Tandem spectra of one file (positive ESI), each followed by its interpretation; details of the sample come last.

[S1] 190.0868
55.0546	3005 C4H7+
58.0657	1277 C3H8N+
91.0549	2829 C7H7+ loss of C4H5NO2
105.0708	1479 C8H9+ loss of C3H3NO2
106.0740	2423
113.0177	3562
114.0211	4260
116.0506	1406 C8H6N+ loss of C3H6O2
117.0708	1891 C9H9+ loss of C2H3NO2
120.0821	1420 C8H10N+ loss of C3H2O2
120.0897	1487
130.0663	2010 C9H8N+ loss of C2H4O2
139.0163	2398
144.0822	1743 C10H10N+ loss of CH2O2
144.1400	1509
145.0657	9999 C10H9O+ loss of CH3NO
146.0610	2663 C9H8NO+ loss of C2H4O
154.0560	1255
156.0431	1501
188.0719	1189
190.0877	1745 C11H12NO2+ (precursor)
Assignment: Ion formula C11H12NO2+; adduct and structure open. Collision energy 60.

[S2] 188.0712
55.0546	1048
56.0499	633 C3H6N+
67.0548	639 C5H7+
70.0656	1302
71.0496	717
72.0450	613 C3H6NO+
72.0813	3215
82.0657	747
84.0449	1354 C4H6NO+
84.0814	709
86.0607	650
98.0610	912
100.0761	2651
105.0703	626 C8H9+ loss of C3HNO2
106.0742	611
110.0609	635
117.0710	827 C9H9+ loss of C2HNO2
118.0659	7001 C8H8N+ loss of C3H2O2
128.0716	828
132.0454	1383 C8H6NO+ loss of C3H4O
132.0818	1833 C9H10N+ loss of C2O2
132.0898	1300
142.0662	1000 C10H8N+ loss of CH2O2
142.0872	719
142.1237	2138
143.0739	1213 C10H9N+•
144.0819	2673 C10H10N+ loss of CO2
145.1025	729
146.0610	9999 C9H8NO+ loss of C2H2O
146.0983	688
146.1057	1789
160.0768	2032 C10H10NO+ loss of CO
160.1134	1047
160.1212	884
170.0610	1721 C11H8NO+ loss of H2O
188.0721	2252 C11H10NO2+ (precursor)
Assignment: Ion formula C11H10NO2+; adduct and structure open. Collision energy 50.

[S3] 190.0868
55.0184	991 C3H3O+
55.0546	2776 C4H7+
58.0655	857 C3H8N+
69.0705	859 C5H9+
72.0812	1265
82.0659	1163 C5H8N+
91.0548	2873 C7H7+ loss of C4H5NO2
92.0582	1334
93.0706	1028 C7H9+ loss of C4H3NO2
95.0861	916
100.0762	1229
105.0706	2932 C8H9+ loss of C3H3NO2
106.0739	2154
113.0175	2224
114.0209	4592
116.0502	3344 C8H6N+ loss of C3H6O2
117.0709	2456 C9H9+ loss of C2H3NO2
118.0659	1196 C8H8N+ loss of C3H4O2
119.0864	1675 C9H11+ loss of C2HNO2
120.0814	1546 C8H10N+ loss of C3H2O2
120.0900	1302
128.0504	5170 C9H6N+ loss of C2H6O2
130.0661	3564 C9H8N+ loss of C2H4O2
130.0742	1307
134.1055	1322
139.0166	1326
144.0817	2610 C10H10N+ loss of CH2O2
144.0894	1332
145.0657	9999 C10H9O+ loss of CH3NO
146.0609	8354 C9H8NO+ loss of C2H4O
148.0847	956
162.0565	1002 C9H8NO2+ loss of C2H4
162.0927	1345 C10H12NO+ loss of CO
162.1005	1030
172.0403	1775
190.0878	1671 C11H12NO2+ (precursor)
Assignment: Ion formula C11H12NO2+; adduct and structure open. Collision energy 60.

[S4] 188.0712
43.0181	704 C2H3O+
55.0546	1438
69.0703	1135
70.0656	1780
72.0813	4602
81.0340	1055 C5H5O+
82.0656	1026
84.0450	1299 C4H6NO+
88.0762	711
100.0764	2479
101.0603	775
110.0609	860
117.0708	812 C9H9+ loss of C2HNO2
118.0659	6752 C8H8N+ loss of C3H2O2
124.0764	711
128.0713	929
132.0452	1546 C8H6NO+ loss of C3H4O
132.0817	1959 C9H10N+ loss of C2O2
132.0896	1338
142.0657	1233 C10H8N+ loss of CH2O2
142.0871	972
142.1234	1982
142.1605	704
143.0741	1006 C10H9N+•
144.0818	2101 C10H10N+ loss of CO2
146.0611	9999 C9H8NO+ loss of C2H2O
146.0981	738
146.1051	3156
153.8938	890
153.9479	945
160.0769	1680 C10H10NO+ loss of CO
160.1139	803
160.1216	1816
170.0626	884
176.1501	790
188.0721	4013 C11H10NO2+ (precursor)
Assignment: Ion formula C11H10NO2+; adduct and structure open. Collision energy 50.

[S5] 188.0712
55.0547	1993
67.0547	1315 C5H7+
70.0656	1583
72.0449	1223 C3H6NO+
72.0812	5644
81.0703	908
82.0656	898
84.0449	1206 C4H6NO+
84.0815	915
86.0970	1102
87.1005	856
88.0760	1140
92.0583	1207
100.0763	4233
105.0707	1286 C8H9+ loss of C3HNO2
116.0630	810
117.0704	796 C9H9+ loss of C2HNO2
118.0658	8056 C8H8N+ loss of C3H2O2
132.0453	1078 C8H6NO+ loss of C3H4O
132.0818	1548 C9H10N+ loss of C2O2
132.0897	1970
142.0327	1225
142.0869	1245
142.1235	1971
142.1598	934
143.0742	806
144.0819	2442 C10H10N+ loss of CO2
145.0900	793
146.0610	9999 C9H8NO+ loss of C2H2O
146.1056	2040
160.0766	2556 C10H10NO+ loss of CO
160.0846	1114
170.0620	1245 C11H8NO+ loss of H2O
170.0827	988
170.1187	1722
188.0724	4321 C11H10NO2+ (precursor)
Assignment: Ion formula C11H10NO2+; adduct and structure open. Collision energy 50.

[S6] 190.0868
55.0182	2663 C3H3O+
130.0660	9999 C9H8N+ loss of C2H4O2
145.0659	761 C10H9O+ loss of CH3NO
Assignment: Ion formula C11H12NO2+; adduct and structure open. Likely class: Indoles and derivatives. Collision energy 60.

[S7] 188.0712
55.0546	1008
57.0700	799
58.0655	771
72.0813	4555
80.0500	947 C5H6N+
83.0496	742 C5H7O+
84.0449	1166 C4H6NO+
84.0815	807
91.0549	1327 C7H7+ loss of C4H3NO2
100.0764	2411
101.0604	777
105.0705	865 C8H9+ loss of C3HNO2
106.0738	739
117.0705	1019 C9H9+ loss of C2HNO2
118.0658	5068 C8H8N+ loss of C3H2O2
128.0711	745
132.0453	961 C8H6NO+ loss of C3H4O
132.0817	1247 C9H10N+ loss of C2O2
132.0898	1791
142.0331	1846
142.0665	994 C10H8N+ loss of CH2O2
142.0874	1110
142.1236	1736
143.0742	1450 C10H9N+•
144.0817	2719 C10H10N+ loss of CO2
145.0657	865 C10H9O+ loss of HNCO
145.1023	934
146.0611	9999 C9H8NO+ loss of C2H2O
146.0825	735
146.1051	2595
160.0768	2678 C10H10NO+ loss of CO
160.0846	1185
160.1128	1031
160.1212	1756
170.1187	823
188.0722	3557 C11H10NO2+ (precursor)
Assignment: Ion formula C11H10NO2+; adduct and structure open. Collision energy 50.

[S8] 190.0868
43.0182	806 C2H3O+
55.0181	2968 C3H3O+
55.0546	1406 C4H7+
58.0655	684 C3H8N+
69.0704	900 C5H9+
70.0655	722 C4H8N+
72.0814	998
81.0702	771 C6H9+
91.0547	2810 C7H7+ loss of C4H5NO2
92.0582	1043
100.0765	600
105.0707	2198 C8H9+ loss of C3H3NO2
106.0741	1882
113.0175	2223
114.0208	2934
115.0552	1134 C9H7+ loss of C2H5NO2
116.0503	731 C8H6N+ loss of C3H6O2
116.0584	715
117.0707	1509 C9H9+ loss of C2H3NO2
118.0658	816 C8H8N+ loss of C3H4O2
119.0863	984 C9H11+ loss of C2HNO2
120.0817	777 C8H10N+ loss of C3H2O2
120.0896	1181
130.0659	9999 C9H8N+ loss of C2H4O2
134.0610	969 C8H8NO+ loss of C3H4O
134.1053	623
144.0453	674 C9H6NO+ loss of C2H6O
144.0819	1311 C10H10N+ loss of CH2O2
145.0658	6396 C10H9O+ loss of CH3NO
146.0610	770 C9H8NO+ loss of C2H4O
146.0978	688 C10H12N+ loss of CO2
156.0433	692
162.0560	850 C9H8NO2+ loss of C2H4
162.0925	873 C10H12NO+ loss of CO
162.1004	627
190.0875	1265 C11H12NO2+ (precursor)
Assignment: Ion formula C11H12NO2+; adduct and structure open. Collision energy 60.

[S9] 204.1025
55.0182	1733 C3H3O+
55.0546	2827 C4H7+
67.0547	3203 C5H7+
68.0500	2322 C4H6N+
68.0580	1828
70.0656	1914 C4H8N+
79.0549	2279 C6H7+
80.0581	1698
81.0705	2291 C6H9+
84.0449	9999 C4H6NO+
91.0547	5156 C7H7+
92.0583	3527
93.0705	1238 C7H9+
95.0864	1477 C7H11+
96.0452	2005 C5H6NO+
96.0898	1355
98.0607	1136 C5H8NO+
103.0550	3186 C8H7+
104.0625	5395 C8H8+•
105.0705	2895 C8H9+ loss of C4H5NO2
106.0661	1638
106.0739	4165
110.0730	1060
115.0549	1778 C9H7+ loss of C3H7NO2
117.0708	1416 C9H9+ loss of C3H5NO2
118.0659	1787 C8H8N+ loss of C4H6O2
119.0863	2376 C9H11+ loss of C3H3NO2
129.0661	1247
130.0660	1791 C9H8N+ loss of C3H6O2
132.0818	2597 C9H10N+ loss of C3H4O2
144.0819	5117 C10H10N+ loss of C2H4O2
146.0614	1549 C9H8NO+ loss of C3H6O
146.0690	1359
153.9466	1166
153.9576	1420
160.0773	1110 C10H10NO+ loss of C2H4O
Assignment: Ion formula C12H14NO2+; adduct and structure open. Collision energy 80.

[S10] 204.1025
53.0389	1592 C4H5+
55.0182	1542 C3H3O+
55.0546	4672 C4H7+
56.0498	2425 C3H6N+
57.0338	1766 C3H5O+
65.0391	1352 C5H5+
67.0548	3278 C5H7+
68.0499	1418 C4H6N+
70.0656	1356 C4H8N+
72.0450	1319 C3H6NO+
79.0548	3093 C6H7+
81.0704	1850 C6H9+
84.0449	9999 C4H6NO+
91.0547	7270 C7H7+
92.0582	4809
93.0705	1754 C7H9+
94.0658	1291 C6H8N+
95.0861	1335 C7H11+
96.0449	2866 C5H6NO+
103.0550	3122 C8H7+
104.0627	7499 C8H8+•
105.0452	1311
105.0705	4792 C8H9+ loss of C4H5NO2
106.0658	1682
106.0740	4448
115.0548	1321 C9H7+ loss of C3H7NO2
118.0656	1527 C8H8N+ loss of C4H6O2
119.0861	1745 C9H11+ loss of C3H3NO2
120.0898	1952
130.0663	2607 C9H8N+ loss of C3H6O2
143.0741	1824 C10H9N+•
144.0819	4511 C10H10N+ loss of C2H4O2
146.1056	1804
149.1469	1295
160.0774	1242 C10H10NO+ loss of C2H4O
182.9050	1383
Assignment: Ion formula C12H14NO2+; adduct and structure open. Collision energy 80.

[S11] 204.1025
53.0389	2519 C4H5+
55.0182	2423 C3H3O+
55.0546	4702 C4H7+
56.0499	2477 C3H6N+
57.0340	1780 C3H5O+
60.0447	2142 C2H6NO+
65.0392	1942 C5H5+
67.0547	3711 C5H7+
68.0499	2903 C4H6N+
70.0655	2043 C4H8N+
79.0547	3952 C6H7+
80.0501	2284 C5H6N+
81.0703	3020 C6H9+
82.0738	2861
84.0449	9999 C4H6NO+
91.0547	8056 C7H7+
92.0583	2365
94.0658	2549 C6H8N+
94.0744	1852
95.0496	1887 C6H7O+
98.0609	1760 C5H8NO+
103.0549	2106 C8H7+
104.0625	7099 C8H8+•
105.0705	5781 C8H9+ loss of C4H5NO2
106.0739	3740
115.0548	2988 C9H7+ loss of C3H7NO2
118.0658	2856 C8H8N+ loss of C4H6O2
119.0861	2468 C9H11+ loss of C3H3NO2
120.0818	2278 C8H10N+ loss of C4H4O2
120.0897	4262
128.0629	1941 C10H8+•
129.0659	2387
130.0661	3784 C9H8N+ loss of C3H6O2
132.0895	2859
134.1059	2228
144.0820	4299 C10H10N+ loss of C2H4O2
Assignment: Ion formula C12H14NO2+; adduct and structure open. Collision energy 80.

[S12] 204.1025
55.0546	5532 C4H7+
56.0498	2751 C3H6N+
57.0338	2131 C3H5O+
67.0546	1839 C5H7+
68.0499	2973 C4H6N+
68.0579	1626
69.0340	1893 C4H5O+
78.0466	1612 C6H6+•
79.0547	3083 C6H7+
80.0500	1764 C5H6N+
81.0704	3066 C6H9+
84.0448	8988 C4H6NO+
91.0546	6581 C7H7+
92.0581	5727
93.0704	3152 C7H9+
94.0656	1792 C6H8N+
96.0451	2413 C5H6NO+
103.0549	2479 C8H7+
104.0625	9999 C8H8+•
105.0704	6157 C8H9+ loss of C4H5NO2
106.0739	4873
112.0766	1625 C6H10NO+ loss of C6H4O
115.0551	1875 C9H7+ loss of C3H7NO2
118.0659	1877 C8H8N+ loss of C4H6O2
118.0739	1996
119.0737	1461 C8H9N+•
119.0862	1509 C9H11+ loss of C3H3NO2
120.0896	3122
128.0629	1669 C10H8+•
129.0660	1764
130.0660	3257 C9H8N+ loss of C3H6O2
132.0813	1504 C9H10N+ loss of C3H4O2
143.0736	3659 C10H9N+•
144.0817	3225 C10H10N+ loss of C2H4O2
148.0769	1472 C9H10NO+ loss of C3H4O
161.0854	2080 C10H11NO+•
Assignment: Ion formula C12H14NO2+; adduct and structure open. Collision energy 80.

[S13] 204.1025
53.0389	1998 C4H5+
55.0546	4521 C4H7+
56.0497	2048 C3H6N+
67.0547	3942 C5H7+
68.0499	3921 C4H6N+
69.0340	1561 C4H5O+
70.0656	2739 C4H8N+
79.0546	2385 C6H7+
80.0500	2232 C5H6N+
81.0703	2060 C6H9+
84.0449	9999 C4H6NO+
84.0813	1507 C5H10N+
91.0547	7690 C7H7+
92.0581	3928
94.0739	2115
95.0865	1592 C7H11+
96.0451	2390 C5H6NO+
98.0605	1675 C5H8NO+
103.0548	3008 C8H7+
104.0625	9560 C8H8+•
105.0705	5522 C8H9+ loss of C4H5NO2
106.0739	5571
114.0554	1736 C5H8NO2+ loss of C7H6
115.0551	1477 C9H7+ loss of C3H7NO2
117.0706	2076 C9H9+ loss of C3H5NO2
119.0739	1867 C8H9N+•
119.0861	1894 C9H11+ loss of C3H3NO2
120.0813	1658 C8H10N+ loss of C4H4O2
120.0897	2871
128.0627	1500 C10H8+•
130.0661	3540 C9H8N+ loss of C3H6O2
130.0740	1831
132.0816	2990 C9H10N+ loss of C3H4O2
143.0739	2507 C10H9N+•
144.0819	4504 C10H10N+ loss of C2H4O2
162.1360	1571
Assignment: Ion formula C12H14NO2+; adduct and structure open. Collision energy 80.

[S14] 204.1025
55.0546	3930 C4H7+
56.0499	1716 C3H6N+
58.9952	1736
67.0546	3769 C5H7+
68.0499	2978 C4H6N+
68.0578	1520
70.0656	2281 C4H8N+
72.0448	1700 C3H6NO+
77.0394	1544 C6H5+
78.0469	2063 C6H6+•
79.0547	3549 C6H7+
81.0704	2925 C6H9+
84.0448	9467 C4H6NO+
84.0814	2396 C5H10N+
91.0548	9999 C7H7+
92.0581	4016
93.0704	2263 C7H9+
95.0496	1888 C6H7O+
95.0860	2279 C7H11+
96.0451	2254 C5H6NO+
98.0969	1749
103.0549	4719 C8H7+
104.0588	1958
104.0628	9272 C8H8+•
105.0705	5825 C8H9+ loss of C4H5NO2
106.0740	3877
115.0547	2496 C9H7+ loss of C3H7NO2
117.0705	1720 C9H9+ loss of C3H5NO2
118.0659	1688 C8H8N+ loss of C4H6O2
118.0743	1976
119.0860	2771 C9H11+ loss of C3H3NO2
129.0660	2622
130.0658	3567 C9H8N+ loss of C3H6O2
132.0822	1554 C9H10N+ loss of C3H4O2
134.0601	1632 C8H8NO+ loss of C4H6O
144.0817	5239 C10H10N+ loss of C2H4O2
Assignment: Ion formula C12H14NO2+; adduct and structure open. Collision energy 80.

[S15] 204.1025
55.0182	1404 C3H3O+
55.0546	3881 C4H7+
56.0499	1671 C3H6N+
60.0449	1240 C2H6NO+
67.0547	2191 C5H7+
68.0499	1682 C4H6N+
69.0339	1882 C4H5O+
72.0450	2585 C3H6NO+
79.0548	3305 C6H7+
81.0705	1599 C6H9+
84.0449	6479 C4H6NO+
84.0813	1129 C5H10N+
91.0548	6313 C7H7+
92.0583	2756
93.0577	1141
93.0701	1321 C7H9+
95.0862	1274 C7H11+
96.0452	1693 C5H6NO+
98.0607	1645 C5H8NO+
103.0548	2157 C8H7+
104.0626	9999 C8H8+•
105.0706	5444 C8H9+ loss of C4H5NO2
106.0738	4934
107.0865	1138 C8H11+ loss of C4H3NO2
117.0709	1152 C9H9+ loss of C3H5NO2
118.0661	2627 C8H8N+ loss of C4H6O2
118.0736	1113
119.0867	1715 C9H11+ loss of C3H3NO2
120.0900	2776
130.0661	2553 C9H8N+ loss of C3H6O2
134.1054	1405
143.0740	1979 C10H9N+•
144.0817	2978 C10H10N+ loss of C2H4O2
153.8938	1229
158.0612	1395 C10H8NO+ loss of C2H6O
158.0971	1149 C11H12N+ loss of CH2O2
Assignment: Ion formula C12H14NO2+; adduct and structure open. Collision energy 80.

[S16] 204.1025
55.0182	1634 C3H3O+
55.0546	4470 C4H7+
67.0547	5566 C5H7+
68.0500	4099 C4H6N+
68.0579	2876
68.9323	1544
72.0448	2118 C3H6NO+
79.0547	3195 C6H7+
80.0499	2071 C5H6N+
81.0704	1954 C6H9+
84.0449	9462 C4H6NO+
91.0546	7651 C7H7+
92.0582	3401
93.0578	2348
94.0657	1699 C6H8N+
95.0860	2054 C7H11+
96.0450	2768 C5H6NO+
96.0897	1671
103.0548	4218 C8H7+
104.0626	9999 C8H8+•
105.0705	5961 C8H9+ loss of C4H5NO2
106.0659	1783
106.0739	5576
115.0548	2727 C9H7+ loss of C3H7NO2
117.0705	1763 C9H9+ loss of C3H5NO2
118.0661	2403 C8H8N+ loss of C4H6O2
118.0740	2135
119.0863	1559 C9H11+ loss of C3H3NO2
120.0896	2998
121.0898	1516 C8H11N+•
129.0660	2272
130.0660	1918 C9H8N+ loss of C3H6O2
132.0818	1636 C9H10N+ loss of C3H4O2
143.0739	1805 C10H9N+•
144.0816	2929 C10H10N+ loss of C2H4O2
153.9283	2046
Assignment: Ion formula C12H14NO2+; adduct and structure open. Collision energy 80.

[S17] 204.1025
55.0182	2600 C3H3O+
55.0545	6747 C4H7+
56.0498	2507 C3H6N+
57.0340	1963 C3H5O+
67.0547	6152 C5H7+
68.0499	3042 C4H6N+
68.0581	2683
69.0339	1839 C4H5O+
69.0704	1514 C5H9+
70.0656	1899 C4H8N+
72.0448	1905 C3H6NO+
79.0548	3711 C6H7+
81.0703	2651 C6H9+
82.0738	2104
84.0447	9999 C4H6NO+
84.0814	1720 C5H10N+
91.0547	9325 C7H7+
92.0582	5688
93.0706	2483 C7H9+
95.0863	2937 C7H11+
96.0449	1975 C5H6NO+
96.0895	3410
103.0550	5019 C8H7+
104.0627	7397 C8H8+•
105.0666	1457
105.0705	6801 C8H9+ loss of C4H5NO2
106.0738	8378
107.0862	1643 C8H11+ loss of C4H3NO2
115.0549	2280 C9H7+ loss of C3H7NO2
118.0659	2020 C8H8N+ loss of C4H6O2
119.0862	2329 C9H11+ loss of C3H3NO2
120.0896	3935
130.0660	4462 C9H8N+ loss of C3H6O2
132.0814	1794 C9H10N+ loss of C3H4O2
144.0818	4506 C10H10N+ loss of C2H4O2
148.0848	1669
Assignment: Ion formula C12H14NO2+; adduct and structure open. Collision energy 80.

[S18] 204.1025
55.0546	4919 C4H7+
56.0498	2834 C3H6N+
67.0547	5971 C5H7+
68.0500	5014 C4H6N+
68.0581	2499
70.0656	1991 C4H8N+
79.0548	3100 C6H7+
80.0583	2289
81.0341	2069 C5H5O+
81.0704	4062 C6H9+
82.0737	3825
84.0449	9999 C4H6NO+
91.0546	9940 C7H7+
92.0582	6479
95.0498	2798 C6H7O+
95.0860	3134 C7H11+
96.0450	2330 C5H6NO+
101.0197	1960
103.0550	3759 C8H7+
104.0627	7890 C8H8+•
105.0452	1848
105.0706	7338 C8H9+ loss of C4H5NO2
106.0739	6020
117.0711	2099 C9H9+ loss of C3H5NO2
118.0746	2099
119.0863	2237 C9H11+ loss of C3H3NO2
120.0896	3672
129.0664	2081
130.0660	3813 C9H8N+ loss of C3H6O2
132.0819	2003 C9H10N+ loss of C3H4O2
132.0896	2539
143.0742	2192 C10H9N+•
144.0815	7524 C10H10N+ loss of C2H4O2
158.0611	1929 C10H8NO+ loss of C2H6O
159.0694	2361 C10H9NO+•
160.0764	1754 C10H10NO+ loss of C2H4O
Assignment: Ion formula C12H14NO2+; adduct and structure open. Collision energy 80.

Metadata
MS platform: Thermo Orbitrap Exploris 480
Extract: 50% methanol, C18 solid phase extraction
Clinical group: ME/CFS patient
Material: feces
Sample: chromatography: Reversed phase; CORTECS UPLC T3 (50 x 2.1mm, 1.6um); condition: MECFS; sample source: Fecal sample
Study: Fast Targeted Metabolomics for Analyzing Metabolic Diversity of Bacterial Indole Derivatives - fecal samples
